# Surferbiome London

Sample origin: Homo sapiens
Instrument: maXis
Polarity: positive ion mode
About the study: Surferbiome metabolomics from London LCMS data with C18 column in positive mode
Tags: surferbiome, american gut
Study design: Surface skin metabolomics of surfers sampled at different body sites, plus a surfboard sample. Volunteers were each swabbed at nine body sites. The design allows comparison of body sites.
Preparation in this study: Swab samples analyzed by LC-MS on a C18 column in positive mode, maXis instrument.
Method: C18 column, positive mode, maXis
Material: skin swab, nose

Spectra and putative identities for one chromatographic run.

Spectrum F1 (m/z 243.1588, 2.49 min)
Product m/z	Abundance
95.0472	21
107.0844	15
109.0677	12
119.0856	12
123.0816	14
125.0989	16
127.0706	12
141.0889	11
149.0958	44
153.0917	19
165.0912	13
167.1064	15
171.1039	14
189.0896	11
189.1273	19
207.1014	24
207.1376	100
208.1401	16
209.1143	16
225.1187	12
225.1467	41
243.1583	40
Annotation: Assigned ions: 225.1467 C13H21O3+, 207.1376 C13H19O2+, 189.1273 C13H17O+, 167.1064 C10H15O2+, 149.0958 C10H13O+, 107.0844 C8H11+. The ion is C13H23O4+. (p = 0.93)

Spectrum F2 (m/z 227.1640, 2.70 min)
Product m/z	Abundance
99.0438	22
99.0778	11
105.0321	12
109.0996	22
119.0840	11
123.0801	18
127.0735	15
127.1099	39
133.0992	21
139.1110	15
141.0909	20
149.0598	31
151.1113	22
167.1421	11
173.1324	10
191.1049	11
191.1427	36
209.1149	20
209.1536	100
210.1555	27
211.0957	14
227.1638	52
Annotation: Fragment formulas: 209.1536 C13H21O2+, 191.1427 C13H19O+. C13H23O3+; most likely C13H22O3 as [M+H]+. No structure assigned. (p = 0.91)

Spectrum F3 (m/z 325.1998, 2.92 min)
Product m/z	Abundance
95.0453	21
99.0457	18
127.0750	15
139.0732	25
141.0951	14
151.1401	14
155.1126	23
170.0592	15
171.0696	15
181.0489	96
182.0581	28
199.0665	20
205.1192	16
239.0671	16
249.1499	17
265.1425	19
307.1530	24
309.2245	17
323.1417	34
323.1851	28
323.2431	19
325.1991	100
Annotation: Unknown.

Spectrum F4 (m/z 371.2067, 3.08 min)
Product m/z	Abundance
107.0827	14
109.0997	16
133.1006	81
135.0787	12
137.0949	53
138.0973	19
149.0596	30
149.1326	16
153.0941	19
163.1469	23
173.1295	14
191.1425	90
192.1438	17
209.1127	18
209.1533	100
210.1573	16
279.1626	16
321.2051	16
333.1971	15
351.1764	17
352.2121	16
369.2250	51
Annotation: The ion is C19H31O7+. (p = 0.98)

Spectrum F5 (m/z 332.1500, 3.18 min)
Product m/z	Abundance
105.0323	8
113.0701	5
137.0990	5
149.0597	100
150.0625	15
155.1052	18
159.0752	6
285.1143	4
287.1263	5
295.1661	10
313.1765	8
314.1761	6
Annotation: Peaks explained: 287.1263 C17H19O4+, 155.1052 C9H15O2+, 149.0597 C9H9O2+, 105.0323 C7H5O+. The ion is C18H22NO5+. (p = 0.95)

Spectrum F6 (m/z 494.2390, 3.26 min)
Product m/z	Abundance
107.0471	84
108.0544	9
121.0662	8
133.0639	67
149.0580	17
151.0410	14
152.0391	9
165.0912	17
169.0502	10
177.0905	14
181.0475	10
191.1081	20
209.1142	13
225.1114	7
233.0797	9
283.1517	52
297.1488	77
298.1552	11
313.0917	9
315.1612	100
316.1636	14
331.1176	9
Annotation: Assigned ions: 297.1488 C19H21O3+, 133.0639 C9H9O+. The ion is C25H36NO9+. (p = 0.94)

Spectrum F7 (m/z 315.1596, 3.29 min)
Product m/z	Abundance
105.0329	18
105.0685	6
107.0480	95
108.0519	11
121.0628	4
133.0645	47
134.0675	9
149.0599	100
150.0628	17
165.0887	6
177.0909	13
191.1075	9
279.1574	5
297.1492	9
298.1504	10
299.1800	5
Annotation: Assigned ions: 177.0909 C11H13O2+, 149.0599 C9H9O2+, 133.0645 C9H9O+, 107.0480 C7H7O+, 105.0685 C8H9+, 105.0329 C7H5O+. The ion is C19H23O4+. May be an in-source fragment. (p = 1.00)

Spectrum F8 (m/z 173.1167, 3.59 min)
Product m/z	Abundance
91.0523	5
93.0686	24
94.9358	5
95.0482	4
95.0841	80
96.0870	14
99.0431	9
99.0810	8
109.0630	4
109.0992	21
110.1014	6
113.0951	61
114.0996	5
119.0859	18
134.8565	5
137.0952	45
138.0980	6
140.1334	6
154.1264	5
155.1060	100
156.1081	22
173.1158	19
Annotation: Fragments: 155.1060 C9H15O2+, 137.0952 C9H13O+, 113.0951 C7H13O+, 93.0686 C7H9+. C9H17O3+; most likely C9H16O3 as [M+H]+. No structure assigned. (p = 0.91)

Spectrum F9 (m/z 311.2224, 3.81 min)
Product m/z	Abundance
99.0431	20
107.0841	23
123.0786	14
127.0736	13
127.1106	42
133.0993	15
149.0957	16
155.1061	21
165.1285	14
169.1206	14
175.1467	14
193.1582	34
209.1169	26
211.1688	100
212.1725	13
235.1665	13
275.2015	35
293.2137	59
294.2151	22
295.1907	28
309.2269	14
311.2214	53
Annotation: Peaks explained: 211.1688 C13H23O2+, 127.1106 C8H15O+. The ion is C18H31O4+. (p = 0.99)

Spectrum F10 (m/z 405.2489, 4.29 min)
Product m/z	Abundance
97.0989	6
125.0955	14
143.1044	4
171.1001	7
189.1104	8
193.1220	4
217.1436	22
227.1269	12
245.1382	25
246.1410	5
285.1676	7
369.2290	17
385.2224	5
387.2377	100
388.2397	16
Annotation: The ion is C20H37O8+. (p = 1.00)

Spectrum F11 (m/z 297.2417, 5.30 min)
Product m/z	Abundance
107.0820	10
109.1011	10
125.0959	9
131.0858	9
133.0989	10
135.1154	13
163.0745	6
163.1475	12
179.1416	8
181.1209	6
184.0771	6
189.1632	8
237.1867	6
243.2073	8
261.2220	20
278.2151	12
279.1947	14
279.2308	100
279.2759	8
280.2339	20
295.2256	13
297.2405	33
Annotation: Fragment formulas: 279.2308 C18H31O2+, 163.1475 C12H19+, 135.1154 C10H15+, 109.1011 C8H13+. The ion is C18H33O3+. (p = 0.93)

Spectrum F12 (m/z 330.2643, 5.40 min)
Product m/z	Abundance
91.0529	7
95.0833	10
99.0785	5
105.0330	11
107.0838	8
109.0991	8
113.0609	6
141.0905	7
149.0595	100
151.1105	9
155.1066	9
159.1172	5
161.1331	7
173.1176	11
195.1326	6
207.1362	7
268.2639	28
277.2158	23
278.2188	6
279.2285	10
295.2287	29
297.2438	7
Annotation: Assigned ions: 277.2158 C18H29O2+, 268.2639 C17H34NO+, 149.0595 C9H9O2+. The ion is C18H36NO4+. (p = 0.96)

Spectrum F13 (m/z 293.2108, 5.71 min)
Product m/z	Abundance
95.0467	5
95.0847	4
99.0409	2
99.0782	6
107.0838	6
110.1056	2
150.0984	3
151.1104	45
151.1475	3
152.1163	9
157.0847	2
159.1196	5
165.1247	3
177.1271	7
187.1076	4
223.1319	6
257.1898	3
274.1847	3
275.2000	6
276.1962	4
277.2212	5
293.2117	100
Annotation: Fragment formulas: 275.2000 C18H27O2+, 177.1271 C12H17O+, 151.1104 C10H15O+. The ion is C18H29O3+. (p = 0.96)

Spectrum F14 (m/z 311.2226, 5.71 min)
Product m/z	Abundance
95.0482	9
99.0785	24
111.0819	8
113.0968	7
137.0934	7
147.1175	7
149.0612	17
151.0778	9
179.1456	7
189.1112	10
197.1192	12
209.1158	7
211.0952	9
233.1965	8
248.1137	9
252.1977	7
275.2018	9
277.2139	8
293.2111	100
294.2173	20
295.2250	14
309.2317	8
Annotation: Fragment formulas: 293.2111 C18H29O3+, 211.0952 C11H15O4+, 189.1112 C9H17O4+, 95.0482 C6H7O+. C18H31O4+; most likely C18H30O4 as [M+H]+. No structure assigned. (p = 0.94)

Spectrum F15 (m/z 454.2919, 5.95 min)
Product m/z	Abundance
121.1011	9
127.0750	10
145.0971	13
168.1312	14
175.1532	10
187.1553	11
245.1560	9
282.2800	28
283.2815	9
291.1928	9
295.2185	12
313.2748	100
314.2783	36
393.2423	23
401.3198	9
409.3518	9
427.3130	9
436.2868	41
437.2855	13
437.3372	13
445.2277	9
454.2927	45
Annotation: Lipid: LPE 16:0 (C21H44NO7P, [M+H]+).

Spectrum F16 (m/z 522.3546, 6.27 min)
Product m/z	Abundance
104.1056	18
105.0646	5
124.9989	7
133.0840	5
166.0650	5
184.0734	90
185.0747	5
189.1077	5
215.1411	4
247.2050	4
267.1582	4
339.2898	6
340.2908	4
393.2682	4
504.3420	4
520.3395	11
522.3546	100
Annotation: Main product ions: 339.2898 C21H39O3+, 184.0734 C5H15NO4P+, 124.9989 C2H6O4P+, 104.1056 C5H14NO+. [M+H]+ of LPC 18:1, C26H52NO7P (rule-based lipid annotation).

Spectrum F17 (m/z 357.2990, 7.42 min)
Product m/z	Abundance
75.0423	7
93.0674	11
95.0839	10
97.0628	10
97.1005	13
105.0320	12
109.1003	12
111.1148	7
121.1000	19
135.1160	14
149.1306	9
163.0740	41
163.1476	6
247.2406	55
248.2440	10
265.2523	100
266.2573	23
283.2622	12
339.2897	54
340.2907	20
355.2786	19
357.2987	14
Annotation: Assigned ions: 339.2897 C21H39O3+, 265.2523 C18H33O+, 247.2406 C18H31+, 135.1160 C10H15+, 121.1000 C9H13+, 97.1005 C7H13+. [M+H]+ of C21H40O4. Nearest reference: MG 18:1; the fit is partial. The chain is known only by its carbons and double bonds.

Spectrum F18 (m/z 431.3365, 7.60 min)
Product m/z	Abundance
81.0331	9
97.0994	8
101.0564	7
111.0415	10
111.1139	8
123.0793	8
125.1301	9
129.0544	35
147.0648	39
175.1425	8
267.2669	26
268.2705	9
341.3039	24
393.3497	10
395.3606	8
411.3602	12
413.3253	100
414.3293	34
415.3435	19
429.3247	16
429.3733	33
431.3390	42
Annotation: Assigned ions: 413.3253 C24H45O5+, 267.2669 C18H35O+, 147.0648 C6H11O4+, 129.0544 C6H9O3+. The ion is C24H47O6+. (p = 0.93)

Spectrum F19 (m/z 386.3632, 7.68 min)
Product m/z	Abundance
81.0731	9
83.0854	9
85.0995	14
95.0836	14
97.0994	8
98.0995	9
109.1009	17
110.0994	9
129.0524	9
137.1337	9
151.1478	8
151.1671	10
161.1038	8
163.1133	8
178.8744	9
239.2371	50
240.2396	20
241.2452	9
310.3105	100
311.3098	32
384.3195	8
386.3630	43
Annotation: Fragments: 310.3105 C20H40NO+, 239.2371 C16H31O+, 151.1478 C11H19+, 109.1009 C8H13+, 83.0854 C6H11+. The ion is C23H48NO3+. (p = 0.97)

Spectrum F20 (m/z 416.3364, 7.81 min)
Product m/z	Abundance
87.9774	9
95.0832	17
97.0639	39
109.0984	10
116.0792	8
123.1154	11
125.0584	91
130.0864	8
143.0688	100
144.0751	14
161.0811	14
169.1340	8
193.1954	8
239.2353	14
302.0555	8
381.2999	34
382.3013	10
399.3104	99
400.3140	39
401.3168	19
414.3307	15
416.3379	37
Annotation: Fragment formulas: 399.3104 C23H43O5+, 143.0688 C7H11O3+. The ion is C23H46NO5+. (p = 1.00)

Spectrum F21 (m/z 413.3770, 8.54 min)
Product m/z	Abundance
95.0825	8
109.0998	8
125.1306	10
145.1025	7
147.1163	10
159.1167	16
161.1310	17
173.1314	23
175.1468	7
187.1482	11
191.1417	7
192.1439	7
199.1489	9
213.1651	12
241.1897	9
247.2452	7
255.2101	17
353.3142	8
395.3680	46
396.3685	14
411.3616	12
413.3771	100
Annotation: Assigned ions: 395.3680 C29H47+, 173.1314 C13H17+. The ion is C29H49O+. (p = 0.99)
